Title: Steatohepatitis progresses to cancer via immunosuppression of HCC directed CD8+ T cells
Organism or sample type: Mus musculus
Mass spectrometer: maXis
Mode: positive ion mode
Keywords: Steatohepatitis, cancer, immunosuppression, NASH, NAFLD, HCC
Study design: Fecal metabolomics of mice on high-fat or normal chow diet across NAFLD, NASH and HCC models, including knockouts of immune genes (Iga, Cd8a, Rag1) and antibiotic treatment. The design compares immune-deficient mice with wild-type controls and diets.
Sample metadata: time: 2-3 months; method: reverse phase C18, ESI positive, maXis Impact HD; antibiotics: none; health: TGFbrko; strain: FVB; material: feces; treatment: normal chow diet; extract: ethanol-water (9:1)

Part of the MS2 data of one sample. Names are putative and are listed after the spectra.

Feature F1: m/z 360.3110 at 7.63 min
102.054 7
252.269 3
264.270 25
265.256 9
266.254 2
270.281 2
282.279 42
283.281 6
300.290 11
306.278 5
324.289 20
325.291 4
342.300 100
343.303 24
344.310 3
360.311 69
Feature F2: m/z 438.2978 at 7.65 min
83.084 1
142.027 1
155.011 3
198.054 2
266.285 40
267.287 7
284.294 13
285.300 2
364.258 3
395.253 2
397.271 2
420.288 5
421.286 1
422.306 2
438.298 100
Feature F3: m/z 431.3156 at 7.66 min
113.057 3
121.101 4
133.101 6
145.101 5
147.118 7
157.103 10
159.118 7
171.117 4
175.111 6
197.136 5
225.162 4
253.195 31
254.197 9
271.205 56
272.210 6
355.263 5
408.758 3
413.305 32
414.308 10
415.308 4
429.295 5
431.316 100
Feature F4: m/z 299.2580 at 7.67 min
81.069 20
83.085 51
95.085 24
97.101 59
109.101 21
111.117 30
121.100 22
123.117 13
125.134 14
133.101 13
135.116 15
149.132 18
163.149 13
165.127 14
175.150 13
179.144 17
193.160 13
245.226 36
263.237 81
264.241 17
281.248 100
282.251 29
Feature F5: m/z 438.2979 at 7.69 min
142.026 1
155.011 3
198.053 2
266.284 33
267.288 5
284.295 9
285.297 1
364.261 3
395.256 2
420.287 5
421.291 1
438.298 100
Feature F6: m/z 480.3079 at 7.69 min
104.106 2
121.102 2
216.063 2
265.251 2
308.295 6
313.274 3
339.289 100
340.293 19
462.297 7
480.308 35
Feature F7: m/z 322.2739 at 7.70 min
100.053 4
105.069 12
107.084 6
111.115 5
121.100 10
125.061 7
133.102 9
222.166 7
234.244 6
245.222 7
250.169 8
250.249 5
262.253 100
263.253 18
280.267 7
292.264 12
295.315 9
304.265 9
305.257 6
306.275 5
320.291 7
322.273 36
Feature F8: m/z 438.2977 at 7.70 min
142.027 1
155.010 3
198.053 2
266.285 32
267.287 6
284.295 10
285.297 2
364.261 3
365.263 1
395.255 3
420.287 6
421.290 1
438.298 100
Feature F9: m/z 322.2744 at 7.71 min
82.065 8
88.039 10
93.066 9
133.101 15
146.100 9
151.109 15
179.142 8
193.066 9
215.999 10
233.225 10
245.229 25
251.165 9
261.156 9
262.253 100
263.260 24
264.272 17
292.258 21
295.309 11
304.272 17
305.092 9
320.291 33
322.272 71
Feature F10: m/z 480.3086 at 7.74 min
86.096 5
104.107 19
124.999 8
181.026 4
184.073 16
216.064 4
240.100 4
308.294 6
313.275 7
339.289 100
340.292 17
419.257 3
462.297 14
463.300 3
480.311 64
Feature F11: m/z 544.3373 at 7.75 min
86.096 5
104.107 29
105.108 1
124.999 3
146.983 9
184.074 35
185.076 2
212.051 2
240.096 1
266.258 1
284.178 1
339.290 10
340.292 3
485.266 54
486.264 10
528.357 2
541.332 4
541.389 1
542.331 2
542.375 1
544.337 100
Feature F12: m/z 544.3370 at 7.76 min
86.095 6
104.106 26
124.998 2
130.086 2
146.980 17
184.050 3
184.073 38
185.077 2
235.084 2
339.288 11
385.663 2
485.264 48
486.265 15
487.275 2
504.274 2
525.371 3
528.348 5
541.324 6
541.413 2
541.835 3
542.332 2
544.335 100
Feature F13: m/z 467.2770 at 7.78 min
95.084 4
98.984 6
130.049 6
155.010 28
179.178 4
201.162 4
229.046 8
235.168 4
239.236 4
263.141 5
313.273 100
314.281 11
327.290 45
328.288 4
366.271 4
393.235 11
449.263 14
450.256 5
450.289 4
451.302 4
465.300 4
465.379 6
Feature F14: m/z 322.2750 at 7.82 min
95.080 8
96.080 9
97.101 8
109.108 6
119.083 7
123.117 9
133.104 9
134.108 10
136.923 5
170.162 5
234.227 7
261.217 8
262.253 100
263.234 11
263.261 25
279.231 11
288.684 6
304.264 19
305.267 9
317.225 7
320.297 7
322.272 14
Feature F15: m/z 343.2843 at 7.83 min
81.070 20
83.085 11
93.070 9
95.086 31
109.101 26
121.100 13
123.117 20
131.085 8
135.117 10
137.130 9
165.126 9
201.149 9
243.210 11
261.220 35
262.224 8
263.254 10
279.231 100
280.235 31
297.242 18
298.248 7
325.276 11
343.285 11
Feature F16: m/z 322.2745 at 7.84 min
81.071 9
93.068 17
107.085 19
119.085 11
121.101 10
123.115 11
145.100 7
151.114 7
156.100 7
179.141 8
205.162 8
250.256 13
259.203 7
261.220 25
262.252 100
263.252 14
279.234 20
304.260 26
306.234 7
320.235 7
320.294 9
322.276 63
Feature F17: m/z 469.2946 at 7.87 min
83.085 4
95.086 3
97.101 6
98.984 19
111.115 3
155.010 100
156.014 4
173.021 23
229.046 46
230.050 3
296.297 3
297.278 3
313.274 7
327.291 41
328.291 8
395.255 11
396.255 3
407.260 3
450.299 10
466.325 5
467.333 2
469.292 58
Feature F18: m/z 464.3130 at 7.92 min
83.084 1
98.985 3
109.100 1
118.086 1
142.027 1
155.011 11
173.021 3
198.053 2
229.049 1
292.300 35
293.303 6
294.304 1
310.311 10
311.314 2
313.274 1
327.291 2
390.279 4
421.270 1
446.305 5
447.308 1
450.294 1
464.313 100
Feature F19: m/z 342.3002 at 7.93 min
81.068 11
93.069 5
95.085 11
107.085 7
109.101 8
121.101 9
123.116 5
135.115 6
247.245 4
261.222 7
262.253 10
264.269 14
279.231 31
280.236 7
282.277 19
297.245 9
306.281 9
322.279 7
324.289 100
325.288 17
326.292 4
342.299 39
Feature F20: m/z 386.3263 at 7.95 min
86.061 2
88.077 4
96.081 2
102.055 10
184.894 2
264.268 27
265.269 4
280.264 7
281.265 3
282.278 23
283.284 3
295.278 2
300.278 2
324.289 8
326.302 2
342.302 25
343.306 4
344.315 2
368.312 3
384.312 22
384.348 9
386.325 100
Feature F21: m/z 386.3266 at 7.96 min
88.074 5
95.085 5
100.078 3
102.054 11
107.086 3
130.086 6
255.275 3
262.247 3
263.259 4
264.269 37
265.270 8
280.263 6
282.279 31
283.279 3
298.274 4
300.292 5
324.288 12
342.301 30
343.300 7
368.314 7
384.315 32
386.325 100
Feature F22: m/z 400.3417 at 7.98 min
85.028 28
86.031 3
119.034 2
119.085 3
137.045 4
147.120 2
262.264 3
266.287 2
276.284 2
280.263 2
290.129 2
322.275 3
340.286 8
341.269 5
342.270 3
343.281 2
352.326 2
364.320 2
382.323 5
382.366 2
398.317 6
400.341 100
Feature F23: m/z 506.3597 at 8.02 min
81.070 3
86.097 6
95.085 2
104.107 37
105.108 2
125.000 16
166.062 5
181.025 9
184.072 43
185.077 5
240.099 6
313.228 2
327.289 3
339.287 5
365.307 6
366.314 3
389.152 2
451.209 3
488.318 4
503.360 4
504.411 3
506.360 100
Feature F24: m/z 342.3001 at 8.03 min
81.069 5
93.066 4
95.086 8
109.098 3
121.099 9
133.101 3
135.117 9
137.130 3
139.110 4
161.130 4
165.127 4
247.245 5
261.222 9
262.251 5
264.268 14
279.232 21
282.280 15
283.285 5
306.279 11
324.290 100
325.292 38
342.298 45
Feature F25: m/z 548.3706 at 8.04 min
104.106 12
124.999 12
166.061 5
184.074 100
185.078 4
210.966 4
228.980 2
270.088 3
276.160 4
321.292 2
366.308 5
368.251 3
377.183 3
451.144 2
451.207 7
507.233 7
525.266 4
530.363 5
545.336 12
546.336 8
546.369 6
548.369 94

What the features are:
F1 (360.3110): Level 3: C20H41NO4 | [M+H]+ | Cer 20:0;O3 or isomer. Only the total of carbons and double bonds is known. (ceramide)
F2 (438.2978): [M+H]+ of LPE O-16:1, C21H44NO6P.
F3 (431.3156): Fragments: 413.305 C27H41O3+, 271.205 C19H27O+, 253.195 C19H25+, 147.118 C11H15+. C27H43O4+; most likely C27H42O4 as [M+H]+. No structure assigned. Likely class: Steroids and steroid derivatives. Confidence 0.96.
F4 (299.2580): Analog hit: FA 18:2 | [M+H]+ | delta +18.0106 | +H2O. That gives C18H35O3+. Most simply water added: a hydrated form, or a less dehydrated ion of the same compound, position undetermined. The link is tentative.
F5 (438.2979): [M+H]+ of C21H44NO6P. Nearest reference: LPE O-16:1; the fit is partial. Belongs to ether lysophosphatidylethanolamine.
F6 (480.3079): Fragments: 462.297 C23H45NO6P+, 339.289 C21H39O3+. Lipid: LPE 18:1 (C23H46NO7P, [M+H]+). The chain is known only by its carbons and double bonds.
F7 (322.2739): Ion formula C20H36NO2+; adduct and structure open. Confidence 1.00.
F8 (438.2977): Level 3: C21H44NO6P | [M+H]+ | LPE O-16:1 or isomer. (ether lysophosphatidylethanolamine)
F9 (322.2744): Fragment formulas: 262.253 C18H32N+, 233.225 C17H29+, 133.101 C10H13+, 88.039 C3H6NO2+. Ion formula C20H36NO2+; adduct and structure open. Confidence 0.99.
F10 (480.3086): Ion formula C23H47NO7P+; adduct and structure open. Likely class: Glycerophospholipids.
F11 (544.3373): Peaks explained: 485.266 C23H43NaO7P+, 339.290 C21H39O3+, 146.983 C4H4O4P+, 104.107 C5H14NO+, 86.096 C5H12N+. C26H52NNaO7P+; most likely C26H52NO7P as [M+Na]+. No structure assigned. Likely class: Glycerophospholipids. Confidence 0.98.
F12 (544.3370): C26H52NNaO7P+; most likely C26H52NO7P as [M+Na]+. No structure assigned. Likely class: Glycerophospholipids.
F13 (467.2770): Fragment formulas: 327.290 C20H39O3+, 313.273 C19H37O3+, 155.010 C3H8O5P+, 98.984 H4O4P+. Ion formula C22H44O8P+; adduct and structure open. Likely class: Glycerophospholipids. Confidence 0.90.
F14 (322.2750): Ion formula C20H36NO2+; adduct and structure open. Confidence 0.99.
F15 (343.2843): C20H39O4+; most likely C20H38O4 as [M+H]+. No structure assigned. Likely class: Fatty Acyls.
F16 (322.2745): Peaks explained: 262.252 C18H32N+, 261.220 C18H29O+. Ion formula C20H36NO2+; adduct and structure open. Confidence 1.00.
F17 (469.2946): [M+H]+ of LPG O-16:1, C22H45O8P.
F18 (464.3130): C23H47NO6P+; most likely C23H46NO6P as [M+H]+. No structure assigned. Likely class: Glycerophospholipids.
Candidates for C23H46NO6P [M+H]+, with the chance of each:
  CCCCCC=CCC=CCCCCCCCCNCCOP(=O)(O)OCC(O)CO (in silico) 14%
  other 86%
F19 (342.3002): C20H40NO3+; most likely C20H39NO3 as [M+H]+. No structure assigned. Confidence 0.94.
F20 (386.3263): Ion formula C22H44NO4+; adduct and structure open.
F21 (386.3266): Ion formula C22H44NO4+; adduct and structure open.
F22 (400.3417): Ion formula C23H46NO4+; adduct and structure open. Likely class: Fatty Acyls.
F23 (506.3597): [M+H]+ of LPC O-18:2, C26H52NO6P.
F24 (342.3001): C20H40NO3+; most likely C20H39NO3 as [M+H]+. No structure assigned. Confidence 0.95.
F25 (548.3706): Lipid: LPC 20:2 (C28H54NO7P, [M+H]+).
